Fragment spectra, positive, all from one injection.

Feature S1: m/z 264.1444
264.145 [34%] precursor / 247.137 [12%] / 246.133 [88%] C11H20NO5+ (loss of H2O)
229.127 [8%] / 228.123 [55%] C11H18NO4+ (loss of 2 H2O) / 218.139 [30%] C10H20NO4+ (loss of CH2O2)
210.113 [5%] C11H16NO3+ (loss of 3 H2O) / 201.132 [13%] / 200.128 [100%] C10H18NO3+ (loss of CH2O2 + H2O)
182.118 [17%] C10H16NO2+ (loss of CH6O4) / 144.048 [11%] / 132.102 [7%] C6H14NO2+ (loss of C5H8O4)
131.058 [14%] / 122.071 [48%] / 98.096 [5%] C6H12N+ (loss of C5H10O6)
87.031 [4%] / 86.096 [25%] C5H12N+ (loss of C6H10O6) / 81.034 [5%] C5H5O+ (loss of C6H17NO5)
ID: Ion C11H22NO6+, likely [M+H]+ of C11H21NO6; structure open. Class: Carboxylic acids and derivatives. (p = 0.99). Elutes at 22 s.
Ranked candidates for C11H21NO6 [M+H]+: CC(C)CC(NCC(=O)C(O)C(O)CO)C(=O)O 19%; CC(C)CC(NCC1(O)OCC(O)C1O)C(=O)O (in silico) 6%; other 75%

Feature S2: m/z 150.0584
150.059 [10%] precursor / 134.060 [6%] / 133.032 [77%] C5H9O2S+ (loss of NH3)
133.007 [12%] / 128.019 [52%] / 110.009 [11%]
105.003 [8%] / 104.053 [100%] C4H10NS+ (loss of CH2O2) / 102.055 [32%] C4H8NO2+ (loss of CH4S)
100.024 [25%] / 87.044 [6%] / 87.026 [10%] C4H7S+ (loss of CH5NO2)
86.993 [6%] / 82.014 [8%] / 74.060 [8%] C3H8NO+ (loss of C2H4OS)
61.011 [30%] C2H5S+ (loss of C3H7NO2) / 56.050 [100%] C3H6N+ (loss of C2H6O2S) / 54.034 [7%]
ID: C5H11NO2S, [M+H]+: Methionine or an isomer (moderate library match). OC(=O)C(N)CCSC. Elutes at 20 s.

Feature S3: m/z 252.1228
252.123 [100%] precursor / 236.092 [21%] C12H14NO4+ (loss of CH4) / 235.107 [8%]
234.112 [9%] C13H16NO3+ (loss of H2O) / 218.081 [7%] C12H12NO3+ (loss of CH6O) / 208.097 [6%] C11H14NO3+ (loss of C2H4O)
208.061 [7%] C10H10NO4+ (loss of C3H8) / 194.082 [6%] C10H12NO3+ (loss of C3H6O) / 190.086 [6%] C11H12NO2+ (loss of C2H6O2)
176.071 [7%] C10H10NO2+ (loss of C3H8O2) / 153.066 [9%] / 152.071 [15%] C8H10NO2+ (loss of C5H8O2)
148.076 [10%] C9H10NO+ (loss of C4H8O3) / 137.046 [16%] / 120.081 [7%] C8H10N+ (loss of C5H8O4)
101.060 [12%] C5H9O2+ (loss of C8H9NO2) / 87.044 [6%] C4H7O2+ (loss of C9H11NO2) / 55.055 [9%] C4H7+ (loss of C9H11NO4)
ID: Ion formula C13H18NO4+; adduct and structure open. (p = 0.98). Elutes at 26 s.

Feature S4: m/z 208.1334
208.133 [100%] precursor / 192.066 [5%] / 190.086 [5%]
181.097 [4%] / 163.096 [8%] / 148.112 [7%] C10H14N+ (loss of C2H4O2)
137.046 [5%] / 124.076 [7%] C7H10NO+ (loss of C5H8O) / 110.060 [37%] C6H8NO+ (loss of C6H10O)
108.081 [60%] C7H10N+ (loss of C5H8O2) / 103.039 [21%] / 101.060 [37%] C5H9O2+ (loss of C7H9N)
89.060 [7%] / 87.044 [24%] C4H7O2+ (loss of C8H11N) / 83.049 [7%] C5H7O+ (loss of C7H11NO)
70.065 [8%] C4H8N+ (loss of C8H10O2) / 59.050 [9%] C3H7O+ (loss of C9H11NO) / 55.055 [18%] C4H7+ (loss of C8H11NO2)
ID: Ion formula C12H18NO2+; adduct and structure open. (p = 1.00). Elutes at 35 s.

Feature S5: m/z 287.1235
287.123 [11%] precursor / 270.116 [10%] / 270.076 [16%]
269.113 [68%] C12H17N2O5+ (loss of H2O) / 244.097 [22%] / 241.118 [37%] C11H17N2O4+ (loss of CH2O2)
212.111 [11%] / 211.108 [100%] C10H15N2O3+ (loss of C2H4O3) / 209.129 [7%] C11H17N2O2+ (loss of CH2O4)
197.092 [20%] C9H13N2O3+ (loss of C3H6O3) / 183.113 [8%] C9H15N2O2+ (loss of C3H4O4) / 169.097 [8%] C8H13N2O2+ (loss of C4H6O4)
142.086 [10%] C7H12NO2+ (loss of C5H7NO4) / 140.071 [48%] C7H10NO2+ (loss of C5H9NO4) / 114.055 [8%] C5H8NO2+ (loss of C7H11NO4)
112.076 [9%] C6H10NO+ (loss of C6H9NO5) / 70.065 [6%] C4H8N+ / 56.050 [5%] C3H6N+
ID: Ion C12H19N2O6+, likely [M+H]+ of C12H18N2O6; structure open. (p = 0.81). Elutes at 24 s.

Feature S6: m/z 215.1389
215.139 [8%] precursor / 198.124 [3%] / 198.076 [3%]
182.093 [5%] / 170.117 [2%] / 170.081 [3%] C8H12NO3+ (loss of C2H7N)
118.086 [4%] C5H12NO2+ (loss of C5H7NO) / 117.074 [2%] / 116.071 [34%] C5H10NO2+ (loss of C5H9NO)
112.076 [3%] / 72.081 [100%] C4H10N+ (loss of C6H9NO3) / 70.065 [7%] C4H8N+ (loss of C6H11NO3)
55.055 [5%] C4H7+ (loss of C6H12N2O3)
ID: [M+H]+ of C10H18N2O3. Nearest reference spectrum Valylproline, CC(C)C(N)C(=O)N1CCCC1C(=O)O; the fit is partial, so an isomer is as likely. Elutes at 26 s.

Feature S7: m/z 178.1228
178.123 [100%] precursor / 172.952 [1%] / 162.091 [1%] C10H12NO+ (loss of CH4)
161.034 [1%] / 160.075 [1%] / 151.062 [1%]
135.104 [1%] C9H13N+• / 133.089 [1%] / 132.081 [1%] C9H10N+ (loss of C2H6O)
121.089 [2%] C8H11N+• / 121.065 [5%] C8H9O+ (loss of C3H7N) / 120.081 [1%] C8H10N+ (loss of C3H6O)
108.081 [1%] C7H10N+ (loss of C4H6O) / 107.073 [2%] C7H9N+• / 96.044 [1%] C5H6NO+ (loss of C6H10)
85.065 [1%] C5H9O+ (loss of C6H7N) / 80.050 [1%] C5H6N+ (loss of C6H10O) / 60.081 [1%] C3H10N+ (loss of C8H6O)
ID: Ion formula C11H16NO+; adduct and structure open. (p = 0.99). Elutes at 27 s.

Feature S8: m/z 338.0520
259.079 [22%] C8H15N6S2+ (piece *N=C(N)CCSCc1csc(N=C(N)N)n1) / 191.022 [5%] / 190.031 [5%]
189.026 [100%] C5H9N4S2+ (piece *SCc1csc(N=C(N)N)n1) / 155.039 [15%] C5H7N4S+ (piece *Cc1csc(N=C(N)N)n1) / 71.061 [24%] C3H7N2+
ID: Best structure, with high confidence: famotidine, NC(N)=Nc1nc(CSCCC(N)=NS(N)(=O)=O)cs1 (C8H15N7O2S3, [M+H]+). (p = 0.95). Elutes at 39 s.
Ranked candidates for C8H15N7O2S3 [M+H]+: famotidine, NC(N)=Nc1nc(CSCCC(N)=NS(N)(=O)=O)cs1 95%; other 5%

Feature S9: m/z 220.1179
220.118 [43%] precursor / 203.111 [3%] / 202.108 [34%] C9H16NO4+ (loss of H2O)
184.097 [22%] C9H14NO3+ (loss of 2 H2O) / 174.112 [3%] C8H16NO3+ (loss of CH2O2) / 142.086 [5%] C7H12NO2+ (loss of C2H6O3)
124.076 [11%] C7H10NO+ (loss of C2H8O4) / 124.039 [8%] / 116.034 [16%] C4H6NO3+ (piece *C(=O)NCCC(=O)O)
103.075 [6%] C5H11O2+ (piece *C(O)C(C)(C)CO) / 98.024 [7%] C4H4NO2+ (loss of C5H14O3) / 95.049 [4%] C6H7O+ (loss of C3H11NO4)
91.058 [3%] / 90.055 [100%] C3H8NO2+ (loss of C6H10O3) / 86.096 [3%] C5H12N+ (loss of C4H6O5)
85.065 [7%] C5H9O+ (loss of C4H9NO4) / 72.045 [8%] C3H6NO+ (loss of C6H12O4) / 69.070 [4%] C5H9+ (loss of C4H9NO5)
ID: Level 2: pantothenic acid | C9H17NO5 | [M+H]+ | CC(C)(CO)C(O)C(=O)NCCC(=O)O. Elutes at 36 s.

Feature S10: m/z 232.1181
232.118 [29%] precursor / 216.124 [13%] / 214.108 [10%] C10H16NO4+ (loss of H2O)
198.076 [14%] C9H12NO4+ (loss of CH6O) / 186.113 [21%] C9H16NO3+ (loss of CH2O2) / 186.076 [11%] C8H12NO4+ (loss of C2H6O)
174.077 [10%] / 168.102 [11%] C9H14NO2+ (loss of CH2O2 + H2O) / 168.066 [11%] C8H10NO3+ (loss of C2H8O2)
152.071 [15%] C8H10NO2+ (loss of C2H8O3) / 130.050 [10%] C5H8NO3+ (loss of C5H10O2) / 116.071 [11%] C5H10NO2+ (loss of C5H8O3)
101.060 [15%] C5H9O2+ (loss of C5H9NO3) / 100.076 [14%] C5H10NO+ (loss of C5H8O4) / 88.076 [9%] C4H10NO+ (loss of C6H8O4)
86.096 [100%] C5H12N+ (loss of C5H6O5) / 72.081 [15%] C4H10N+ (loss of C6H8O5) / 70.065 [12%] C4H8N+ (loss of C6H10O5)
ID: Ion C10H18NO5+, likely [M+H]+ of C10H17NO5; structure open. Class: Carboxylic acids and derivatives. (p = 0.79). Elutes at 20 s.

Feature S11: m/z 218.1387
218.139 [100%] precursor / 200.129 [10%] C10H18NO3+ (loss of H2O) / 200.092 [10%]
182.118 [15%] C10H16NO2+ (loss of 2 H2O) / 174.103 [25%] / 172.133 [14%] C9H18NO2+ (loss of CH2O2)
172.060 [17%] / 172.043 [24%] / 148.062 [12%]
126.055 [10%] / 118.086 [14%] C5H12NO2+ (loss of C5H8O2) / 114.055 [30%] C5H8NO2+ (loss of C5H12O2)
101.060 [35%] C5H9O2+ (loss of C5H11NO2) / 100.076 [9%] C5H10NO+ (loss of C5H10O3) / 88.039 [18%] C3H6NO2+ (loss of C7H14O2)
86.060 [20%] C4H8NO+ (loss of C6H12O3) / 72.081 [66%] C4H10N+ (loss of C6H10O4) / 55.055 [11%] C4H7+ (loss of C6H13NO4)
ID: Ion formula C10H20NO4+; adduct and structure open. (p = 0.98). Elutes at 25 s.

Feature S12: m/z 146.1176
146.118 [19%] precursor / 130.087 [5%] C6H12NO2+ (loss of CH4) / 130.050 [15%]
102.055 [12%] C4H8NO2+ (loss of C3H8) / 101.115 [9%] / 101.060 [3%]
100.112 [100%] C6H14N+ (loss of CH2O2) / 97.008 [3%] / 88.039 [4%] C3H6NO2+ (loss of C4H10)
87.044 [9%] C4H7O2+ (loss of C3H9N) / 86.096 [6%] C5H12N+ (loss of C2H4O2) / 84.081 [11%] C5H10N+ (loss of C2H6O2)
84.044 [40%] C4H6NO+ (loss of C3H10O) / 83.086 [3%] / 72.081 [3%]
67.055 [3%] / 60.081 [5%] C3H10N+ (loss of C4H6O2) / 55.055 [4%] C4H7+ (loss of C3H9NO2)
ID: Ion formula C7H16NO2+; adduct and structure open. (p = 1.00). Elutes at 44 s.

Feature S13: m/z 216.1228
216.123 [20%] precursor / 199.116 [11%] / 198.113 [100%] C10H16NO3+ (loss of H2O)
180.102 [14%] C10H14NO2+ (loss of 2 H2O) / 154.086 [7%] C8H12NO2+ (loss of C2H6O2) / 152.107 [14%] C9H14NO+ (loss of CH2O2 + H2O)
148.061 [7%] C5H10NO4+ (loss of C5H8) / 138.092 [41%] C8H12NO+ (loss of C2H6O3) / 130.050 [14%] C5H8NO3+ (loss of C5H10O)
127.075 [9%] C7H11O2+ (loss of C3H7NO2) / 125.023 [46%] / 122.068 [8%]
121.065 [80%] C8H9O+ (loss of C2H9NO3) / 112.076 [7%] C6H10NO+ (loss of C4H8O3) / 100.076 [18%] C5H10NO+ (loss of C5H8O3)
96.044 [17%] C5H6NO+ (loss of C5H12O3) / 90.055 [21%] C3H8NO2+ (loss of C7H10O2) / 81.070 [18%] C6H9+ (loss of C4H9NO4)
ID: Ion C10H18NO4+, likely [M+H]+ of C10H17NO4; structure open. (p = 0.90). Elutes at 44 s.

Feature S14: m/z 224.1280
224.128 [100%] precursor / 208.097 [5%] C11H14NO3+ (loss of CH4) / 206.081 [5%]
178.086 [6%] C10H12NO2+ (loss of C2H6O) / 145.050 [4%] / 140.034 [4%] C6H6NO3+ (loss of C6H12)
138.055 [3%] C7H8NO2+ (loss of C5H10O) / 131.034 [5%] / 124.039 [18%] C6H6NO2+ (loss of C6H12O)
111.044 [9%] C6H7O2+ (loss of C6H11NO) / 110.060 [6%] C6H8NO+ (loss of C6H10O2) / 101.060 [10%] C5H9O2+ (loss of C7H9NO)
99.044 [3%] C5H7O2+ (loss of C7H11NO) / 96.044 [28%] C5H6NO+ (loss of C7H12O2) / 87.044 [3%] C4H7O2+ (loss of C8H11NO)
85.028 [7%] C4H5O2+ (loss of C8H13NO) / 83.049 [4%] C5H7O+ (loss of C7H11NO2) / 55.055 [5%] C4H7+ (loss of C8H11NO3)
ID: Ion formula C12H18NO3+; adduct and structure open. (p = 0.99). Elutes at 19 s.

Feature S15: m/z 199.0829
182.081 [11%] / 181.134 [23%] / 181.097 [12%]
172.091 [5%] / 171.088 [100%] C6H11N4O2+ (loss of CO) / 163.087 [11%]
156.064 [29%] C5H8N4O2+• / 154.123 [4%] / 154.086 [7%]
151.123 [4%] / 138.055 [3%] / 137.108 [3%]
137.060 [5%] / 131.974 [3%] / 128.951 [4%]
128.071 [6%] C6H10NO2+ (loss of CHN3O) / 81.034 [13%] C5H5O+ (loss of C2H6N4O2) / 70.065 [3%]
ID: Ion C7H11N4O3+, likely [M+H]+ of C7H10N4O3; structure open. (p = 0.91). Elutes at 28 s.

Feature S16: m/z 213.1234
213.123 [95%] precursor / 195.123 [23%] / 195.113 [100%] C10H15N2O2+ (loss of H2O)
185.104 [92%] / 185.092 [17%] C8H13N2O3+ (loss of C2H4) / 177.102 [70%] C10H13N2O+ (loss of 2 H2O)
170.080 [31%] / 167.082 [28%] C8H11N2O2+ (loss of C2H6O) / 126.055 [33%] C6H8NO2+ (loss of C4H9NO)
116.071 [45%] C5H10NO2+ (loss of C5H7NO) / 111.044 [30%] C6H7O2+ (loss of C4H10N2O) / 102.055 [16%] C4H8NO2+ (loss of C6H9NO)
89.060 [42%] C4H9O2+ (loss of C6H8N2O) / 87.044 [31%] C4H7O2+ (loss of C6H10N2O) / 86.060 [43%] C4H8NO+ (loss of C6H9NO2)
84.044 [24%] C4H6NO+ (loss of C6H11NO2) / 72.081 [22%] C4H10N+ (loss of C6H7NO3) / 70.065 [14%] C4H8N+ (loss of C6H9NO3)
ID: Ion C10H17N2O3+, likely [M+H]+ of C10H16N2O3; structure open. (p = 0.94). Elutes at 32 s.
Ranked candidates for C10H16N2O3 [M+H]+: OCCc1cnc(CCO)c(CCO)n1 (in silico) 16%; other 84%

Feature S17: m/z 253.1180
253.118 [100%] precursor / 237.123 [7%] / 236.092 [12%] C12H14NO4+ (loss of NH3)
219.112 [6%] / 208.117 [5%] / 207.113 [33%] C11H15N2O2+ (loss of CH2O2)
195.113 [4%] C10H15N2O2+ (loss of C2H2O2) / 154.050 [4%] C7H8NO3+ (loss of C5H9NO) / 146.092 [15%]
137.060 [14%] C8H9O2+ (loss of C4H8N2O2) / 118.086 [16%] C5H12NO2+ (loss of C7H5NO2) / 111.044 [6%] C6H7O2+ (loss of C6H10N2O2)
109.029 [5%] C6H5O2+ (loss of C6H12N2O2) / 107.049 [8%] C7H7O+ (loss of C5H10N2O3) / 101.060 [10%] C5H9O2+ (loss of C7H8N2O2)
100.076 [5%] C5H10NO+ (loss of C7H7NO3) / 96.044 [23%] C5H6NO+ (loss of C7H11NO3) / 87.044 [6%] C4H7O2+ (loss of C8H10N2O2)
ID: Ion formula C12H17N2O4+; adduct and structure open. (p = 0.99). Elutes at 38 s.

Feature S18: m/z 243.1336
243.134 [61%] precursor / 226.108 [17%] C11H16NO4+ (loss of NH3) / 226.071 [27%]
225.123 [42%] C11H17N2O3+ (loss of H2O) / 207.113 [14%] C11H15N2O2+ (loss of 2 H2O) / 198.076 [50%] C9H12NO4+ (loss of C2H7N)
180.066 [25%] C9H10NO3+ (loss of C2H9NO) / 153.066 [20%] C7H9N2O2+ (loss of C4H10O2) / 152.071 [41%] C8H10NO2+ (loss of C3H9NO2)
130.050 [21%] C5H8NO3+ (loss of C6H11NO) / 127.050 [70%] C5H7N2O2+ (loss of C6H12O2) / 126.092 [100%] C7H12NO+ (loss of C4H7NO3)
118.086 [37%] C5H12NO2+ (loss of C6H7NO2) / 101.060 [32%] C5H9O2+ (loss of C6H10N2O2) / 100.112 [35%] C6H14N+ (loss of C5H5NO4)
100.076 [59%] C5H10NO+ (loss of C6H9NO3) / 81.034 [14%] C5H5O+ (loss of C6H14N2O3) / 70.065 [14%] C4H8N+ (loss of C7H11NO4)
ID: Ion formula C11H19N2O4+; adduct and structure open. (p = 0.99). Elutes at 29 s.

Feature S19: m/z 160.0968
160.097 [30%] precursor / 143.090 [10%] / 142.086 [100%] C7H12NO2+ (loss of H2O)
131.974 [20%] / 124.076 [10%] C7H10NO+ (loss of 2 H2O) / 114.128 [72%]
113.964 [67%] / 101.060 [39%] C5H9O2+ (loss of C2H5NO) / 99.055 [7%]
98.060 [70%] C5H8NO+ (loss of C2H6O2) / 87.044 [8%] C4H7O2+ (loss of C3H7NO) / 86.060 [14%] C4H8NO+ (loss of C3H6O2)
81.034 [17%] C5H5O+ (loss of C2H9NO2) / 72.937 [9%] / 72.081 [6%] C4H10N+ (loss of C3H4O3)
70.065 [6%] C4H8N+ (loss of C3H6O3) / 60.081 [20%] C3H10N+ (loss of C4H4O3) / 55.055 [8%] C4H7+ (loss of C3H7NO3)
ID: Ion C7H14NO3+, likely [M+H]+ of C7H13NO3; structure open. (p = 0.93). Elutes at 23 s.
Ranked candidates for C7H13NO3 [M+H]+: 1-(2,3-dihydroxypropyl)pyrrolidin-2-one, O=C1CCCN1CC(O)CO (in silico) 12%; other 88%

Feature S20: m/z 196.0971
196.097 [100%] precursor / 180.066 [4%] C9H10NO3+ (loss of CH4) / 179.118 [10%]
179.070 [3%] C10H11O3+ (loss of NH3) / 178.086 [11%] C10H12NO2+ (loss of H2O) / 172.952 [5%]
152.071 [4%] C8H10NO2+ (loss of C2H4O) / 151.076 [4%] C9H11O2+ (loss of CH3NO) / 150.091 [7%] C9H12NO+ (loss of CH2O2)
137.060 [3%] C8H9O2+ (loss of C2H5NO) / 136.076 [4%] C8H10NO+ (loss of C2H4O2) / 111.092 [5%]
101.060 [6%] C5H9O2+ (loss of C5H5NO) / 97.076 [3%] / 96.044 [64%] C5H6NO+ (loss of C5H8O2)
89.060 [13%] C4H9O2+ (loss of C6H5NO) / 59.050 [3%] C3H7O+ (loss of C7H7NO2) / 55.055 [4%] C4H7+ (loss of C6H7NO3)
ID: Ion formula C10H14NO3+; adduct and structure open. (p = 0.99). Elutes at 38 s.

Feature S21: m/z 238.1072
238.107 [100%] precursor / 222.076 [6%] C11H12NO4+ (loss of CH4) / 220.097 [8%] C12H14NO3+ (loss of H2O)
194.081 [14%] C10H12NO3+ (loss of C2H4O) / 192.113 [6%] / 192.102 [5%] C11H14NO2+ (loss of CH2O2)
166.086 [5%] C9H12NO2+ (loss of C3H4O2) / 150.055 [6%] C8H8NO2+ (loss of C4H8O2) / 139.087 [9%]
138.055 [6%] C7H8NO2+ (loss of C5H8O2) / 130.050 [4%] C5H8NO3+ (loss of C7H8O) / 124.040 [5%] C6H6NO2+ (loss of C6H10O2)
111.044 [6%] C6H7O2+ (loss of C6H9NO2) / 110.060 [5%] C6H8NO+ (loss of C6H8O3) / 108.044 [5%] C6H6NO+ (loss of C6H10O3)
101.060 [13%] C5H9O2+ (loss of C7H7NO2) / 96.044 [10%] C5H6NO+ (loss of C7H10O3) / 55.055 [8%] C4H7+ (loss of C8H9NO4)
ID: Ion formula C12H16NO4+; adduct and structure open. (p = 0.99). Elutes at 21 s.

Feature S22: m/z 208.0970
208.097 [100%] precursor / 192.102 [3%] / 191.082 [11%]
191.071 [3%] C11H11O3+ (loss of NH3) / 190.086 [10%] C11H12NO2+ (loss of H2O) / 173.071 [3%]
162.091 [16%] C10H12NO+ (loss of CH2O2) / 139.050 [6%] / 125.043 [3%]
124.039 [38%] C6H6NO2+ (loss of C5H8O) / 123.092 [3%] / 119.016 [3%]
110.060 [6%] C6H8NO+ (loss of C5H6O2) / 109.076 [6%] / 101.060 [6%] C5H9O2+ (loss of C6H5NO)
87.044 [7%] C4H7O2+ (loss of C7H7NO) / 81.034 [7%] C5H5O+ (loss of C6H9NO2) / 71.049 [6%] C4H7O+ (loss of C7H7NO2)
ID: Ion formula C11H14NO3+; adduct and structure open. (p = 0.98). Elutes at 24 s.

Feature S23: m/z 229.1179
229.118 [100%] precursor / 213.123 [14%] / 212.092 [32%] C10H14NO4+ (loss of NH3)
211.144 [14%] / 211.108 [76%] C10H15N2O3+ (loss of H2O) / 194.081 [14%] C10H12NO3+ (loss of H2O + NH3)
184.133 [27%] / 184.097 [16%] C9H14NO3+ (loss of CH3NO) / 183.113 [24%] C9H15N2O2+ (loss of CH2O2)
139.087 [34%] C7H11N2O+ (loss of C3H6O3) / 117.055 [21%] C5H9O3+ (loss of C5H8N2O) / 111.044 [30%] C6H7O2+ (loss of C4H10N2O2)
101.060 [16%] C5H9O2+ (loss of C5H8N2O2) / 99.044 [14%] C5H7O2+ (loss of C5H10N2O2) / 98.060 [20%] C5H8NO+ (loss of C5H9NO3)
86.060 [31%] C4H8NO+ (loss of C6H9NO3) / 84.081 [51%] C5H10N+ (loss of C5H7NO4) / 70.065 [32%] C4H8N+ (loss of C6H9NO4)
ID: Ion C10H17N2O4+, likely [M+H]+ of C10H16N2O4; structure open. Class: Carboxylic acids and derivatives. (p = 0.77). Elutes at 27 s.

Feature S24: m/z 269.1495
269.149 [100%] precursor / 252.123 [3%] C13H18NO4+ (loss of NH3) / 251.139 [2%] C13H19N2O3+ (loss of H2O)
212.112 [2%] / 211.108 [16%] C10H15N2O3+ (loss of C3H6O) / 197.092 [2%] C9H13N2O3+ (loss of C4H8O)
183.113 [2%] C9H15N2O2+ (loss of C4H6O2) / 170.100 [2%] / 169.097 [25%] C8H13N2O2+ (loss of C5H8O2)
168.066 [2%] C8H10NO3+ (loss of C5H11NO) / 142.086 [2%] C7H12NO2+ (loss of C6H9NO2) / 114.055 [2%] C5H8NO2+ (loss of C8H13NO2)
101.060 [13%] C5H9O2+ (loss of C8H12N2O2) / 83.049 [3%] C5H7O+ (loss of C8H14N2O3) / 81.034 [2%] C5H5O+ (loss of C8H16N2O3)
70.065 [2%] C4H8N+ (loss of C9H13NO4) / 69.045 [18%] C3H5N2+ / 55.055 [7%] C4H7+
ID: Ion formula probably C13H21N2O4+. Another ion of the same compound would help confirm this. (p = 0.65). Elutes at 31 s.

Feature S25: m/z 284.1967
284.197 [90%] precursor / 267.189 [23%] / 267.134 [9%]
266.186 [100%] C14H24N3O2+ (loss of H2O) / 248.175 [41%] C14H22N3O+ (loss of 2 H2O) / 239.103 [11%]
188.071 [13%] / 156.066 [15%] C7H10NO3+ (loss of C7H16N2) / 142.098 [49%] C6H12N3O+ (loss of C8H14O2)
138.055 [8%] C7H8NO2+ (loss of C7H18N2O) / 125.071 [38%] C6H9N2O+ (loss of C8H17NO2) / 124.087 [44%] C6H10N3+ (loss of C8H16O3)
124.076 [9%] C7H10NO+ (loss of C7H16N2O2) / 107.060 [25%] C6H7N2+ (loss of C8H19NO3) / 83.049 [8%] C5H7O+
81.045 [21%] C4H5N2+ / 70.065 [11%] C4H8N+ / 55.055 [8%] C4H7+
ID: Ion C14H26N3O3+, likely [M+H]+ of C14H25N3O3; structure open. (p = 0.89). Elutes at 46 s.

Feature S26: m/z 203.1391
176.107 [6%] / 160.097 [14%] C7H14NO3+ (loss of C2H5N) / 158.154 [8%]
158.117 [10%] C8H16NO2+ (loss of CH3NO) / 157.134 [15%] C8H17N2O+ (loss of CH2O2) / 154.086 [8%] C8H12NO2+ (loss of CH7NO)
144.102 [8%] C7H14NO2+ (loss of C2H5NO) / 142.086 [8%] C7H12NO2+ (loss of C2H7NO) / 140.071 [9%] C7H10NO2+ (loss of C2H9NO)
138.092 [5%] C8H12NO+ (loss of CH7NO2) / 134.060 [6%] / 132.102 [42%] C6H14NO2+ (loss of C3H5NO)
100.076 [100%] C5H10NO+ (loss of C4H9NO2) / 98.060 [5%] C5H8NO+ (loss of C4H11NO2) / 95.049 [8%] C6H7O+ (loss of C3H12N2O2)
88.039 [35%] C3H6NO2+ (loss of C6H13NO) / 86.096 [45%] C5H12N+ (loss of C4H7NO3) / 86.060 [5%] C4H8NO+ (loss of C5H11NO2)
ID: Ion C9H19N2O3+, likely [M+H]+ of C9H18N2O3; structure open. Class: Carboxylic acids and derivatives. (p = 0.92). Elutes at 34 s.
Ranked candidates for C9H18N2O3 [M+H]+: Ala-Leu, CC(C)CC(NC(=O)C(C)N)C(=O)O 11%; Ala-Ile, CCC(C)C(NC(=O)C(C)N)C(=O)O 8%; other 81%

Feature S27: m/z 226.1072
226.107 [100%] precursor / 208.097 [3%] C11H14NO3+ (loss of H2O) / 200.107 [2%]
181.097 [1%] / 166.086 [2%] / 127.058 [3%]
127.039 [2%] / 126.055 [48%] C6H8NO2+ (loss of C5H8O2) / 116.071 [9%] C5H10NO2+ (loss of C6H6O2)
102.063 [1%] / 101.060 [22%] C5H9O2+ (loss of C6H7NO2) / 84.044 [5%] C4H6NO+ (loss of C7H10O3)
83.049 [4%] C5H7O+ (loss of C6H9NO3) / 82.065 [2%] C5H8N+ (loss of C6H8O4) / 81.034 [1%]
70.065 [3%] C4H8N+ (loss of C7H8O4) / 59.050 [2%] / 55.055 [12%] C4H7+ (loss of C7H9NO4)
ID: Ion C11H16NO4+, likely [M+H]+ of C11H15NO4; structure open. (p = 0.93). Elutes at 43 s.
Ranked candidates for C11H15NO4 [M+H]+: 5-(3-hydroxy-2-methyl-4-oxo-1-pyridinyl)pentanoic acid, Cc1c(O)c(=O)ccn1CCCCC(=O)O 17%; Cc1cc(O)cc(=O)n1CCCCC(=O)O (in silico) 6%; other 77%

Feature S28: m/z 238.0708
238.071 [39%] precursor / 222.112 [2%] / 222.076 [2%]
220.097 [11%] / 193.134 [3%] / 193.106 [4%]
193.069 [13%] / 192.102 [29%] / 192.066 [100%] C10H10NO3+ (loss of CH2O2)
164.071 [11%] C9H10NO2+ (loss of C2H2O3) / 160.076 [5%] C10H10NO+ (loss of CH2O4) / 138.055 [4%]
101.060 [2%]
ID: Ion C11H12NO5+, likely [M+H]+ of C11H11NO5; structure open. (p = 0.95). Elutes at 43 s.

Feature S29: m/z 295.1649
295.165 [100%] precursor / 279.133 [32%] C14H19N2O4+ (loss of CH4) / 252.099 [7%]
251.102 [8%] C12H15N2O4+ (loss of C3H8) / 197.038 [7%] / 179.081 [13%] C9H11N2O2+ (loss of C6H12O2)
163.039 [6%] C9H7O3+ (loss of C6H16N2O) / 159.092 [9%] C10H11N2+ (loss of C5H12O4) / 130.086 [28%] C6H12NO2+ (loss of C9H11NO2)
117.055 [12%] C5H9O3+ (loss of C10H14N2O) / 101.060 [16%] C5H9O2+ (loss of C10H14N2O2) / 99.044 [26%] C5H7O2+ (loss of C10H16N2O2)
96.044 [12%] C5H6NO+ (loss of C10H17NO3) / 86.096 [6%] C5H12N+ / 84.081 [32%] C5H10N+
83.049 [6%] C5H7O+ / 81.034 [14%] C5H5O+ / 55.055 [8%] C4H7+
ID: Ion formula probably C15H23N2O4+. (p = 0.63). Elutes at 42 s.

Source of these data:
Sample origin: Homo sapiens
Mass spectrometer: Q Exactive
Study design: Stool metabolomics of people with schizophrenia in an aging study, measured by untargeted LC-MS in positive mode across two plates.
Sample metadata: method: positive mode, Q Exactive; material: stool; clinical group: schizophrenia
Study: Schizophrenia and aging study
MassIVE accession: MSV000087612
